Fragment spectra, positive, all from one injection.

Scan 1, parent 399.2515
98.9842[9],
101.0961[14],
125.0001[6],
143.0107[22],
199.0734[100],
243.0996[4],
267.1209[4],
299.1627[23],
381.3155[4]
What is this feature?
C18H39O7P, [M+H]+: Tri(butoxyethyl)phosphate or an isomer (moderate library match). C(C)CCOCCOP(=O)(OCCOCCCC)OCCOCCCC. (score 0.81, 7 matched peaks). RT = 16.9 min.
Fragment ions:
98.9842 H4O4P+
101.0961 C6H13O+
125.0001 C2H6O4P+
143.0107 C2H8O5P+
199.0734 C6H16O5P+
243.0996 C8H20O6P+
299.1627 C12H28O6P+

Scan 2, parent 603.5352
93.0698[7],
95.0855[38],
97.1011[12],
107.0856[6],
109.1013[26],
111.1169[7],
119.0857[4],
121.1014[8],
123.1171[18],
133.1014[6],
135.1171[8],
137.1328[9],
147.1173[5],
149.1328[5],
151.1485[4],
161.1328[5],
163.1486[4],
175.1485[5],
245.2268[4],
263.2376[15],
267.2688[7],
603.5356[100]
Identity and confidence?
Ion C39H71O4+, likely [M+H-H2O]+ of C39H72O5; structure open. Class: Glycerolipids. RT = 17.2 min.
Fragment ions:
93.0698 C7H9+
95.0855 C7H11+
97.1011 C7H13+
107.0856 C8H11+
109.1013 C8H13+
111.1169 C8H15+
119.0857 C9H11+
121.1014 C9H13+
123.1171 C9H15+
133.1014 C10H13+
135.1171 C10H15+
137.1328 C10H17+
147.1173 C11H15+
149.1328 C11H17+
151.1485 C11H19+
161.1328 C12H17+
163.1486 C12H19+
175.1485 C13H19+
245.2268 C18H29+
263.2376 C18H31O+
267.2688 C18H35O+
603.5356 C39H71O4+ (precursor)

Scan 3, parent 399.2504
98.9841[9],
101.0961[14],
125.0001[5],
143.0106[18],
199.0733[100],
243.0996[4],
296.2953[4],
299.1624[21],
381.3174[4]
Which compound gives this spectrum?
Formula C18H39O7P, ion [M+H]+. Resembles Tri(butoxyethyl)phosphate (CCCCOCCOP(=O)(OCCOCCCC)OCCOCCCC) but not peak for peak; possibly an isomer. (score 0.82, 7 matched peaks). RT = 18.0 min.
Fragment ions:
98.9841 H4O4P+
101.0961 C6H13O+
125.0001 C2H6O4P+
143.0106 C2H8O5P+
199.0733 C6H16O5P+
243.0996 C8H20O6P+
299.1624 C12H28O6P+

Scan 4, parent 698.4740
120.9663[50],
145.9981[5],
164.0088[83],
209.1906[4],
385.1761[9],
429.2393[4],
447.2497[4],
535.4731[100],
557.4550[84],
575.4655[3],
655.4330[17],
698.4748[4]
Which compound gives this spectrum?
Ion C36H70NNaO8P+, likely [M+Na]+ of C36H70NO8P; structure open. Class: Glycerophospholipids. RT = 18.1 min.
Fragment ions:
145.9981 C2H6NNaO3P+
164.0088 C2H8NNaO4P+
209.1906 C14H25O+
385.1761 C17H31NaO6P+
535.4731 C34H63O4+
557.4550 C34H62NaO4+
655.4330 C34H65NaO8P+ (C2H5N lost)
698.4748 C36H70NNaO8P+ (precursor)

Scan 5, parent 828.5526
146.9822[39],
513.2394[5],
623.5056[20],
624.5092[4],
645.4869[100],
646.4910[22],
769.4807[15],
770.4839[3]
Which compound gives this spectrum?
Ion C46H80NNaO8P+, likely [M+Na]+ of C46H80NO8P; structure open. RT = 18.2 min.
Fragment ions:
146.9822 C2H5NaO4P+
513.2394 C27H39NaO6P+
623.5056 C41H67O4+
769.4807 C43H71NaO8P+ (C3H9N lost)

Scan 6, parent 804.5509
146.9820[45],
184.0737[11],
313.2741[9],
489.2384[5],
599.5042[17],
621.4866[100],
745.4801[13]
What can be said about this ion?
Ion C44H80NNaO8P+, likely [M+Na]+ of C44H80NO8P; structure open. RT = 18.7 min.
Fragment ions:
146.9820 C2H5NaO4P+
313.2741 C19H37O3+
489.2384 C25H39NaO6P+
745.4801 C41H71NaO8P+ (C3H9N lost)

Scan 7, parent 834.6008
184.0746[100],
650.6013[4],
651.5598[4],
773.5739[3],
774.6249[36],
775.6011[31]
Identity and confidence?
Level 3: PC 40:6 | C48H84NO8P | [M+H]+. RT = 19.6 min.
Fragment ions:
775.6011 C47H84O6P+ (CHNO2 lost)

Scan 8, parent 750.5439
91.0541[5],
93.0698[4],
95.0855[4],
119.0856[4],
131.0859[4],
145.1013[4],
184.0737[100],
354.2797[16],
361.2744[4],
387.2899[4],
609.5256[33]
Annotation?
Ion formula C43H77NO7P+; adduct and structure open. RT = 20.0 min.
Fragment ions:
91.0541 C7H7+
93.0698 C7H9+
119.0856 C9H11+
131.0859 C10H11+
184.0737 C5H15NO4P+
354.2797 C24H36NO+
609.5256 C41H69O3+

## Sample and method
MS platform: LTQ Velos ETD
Study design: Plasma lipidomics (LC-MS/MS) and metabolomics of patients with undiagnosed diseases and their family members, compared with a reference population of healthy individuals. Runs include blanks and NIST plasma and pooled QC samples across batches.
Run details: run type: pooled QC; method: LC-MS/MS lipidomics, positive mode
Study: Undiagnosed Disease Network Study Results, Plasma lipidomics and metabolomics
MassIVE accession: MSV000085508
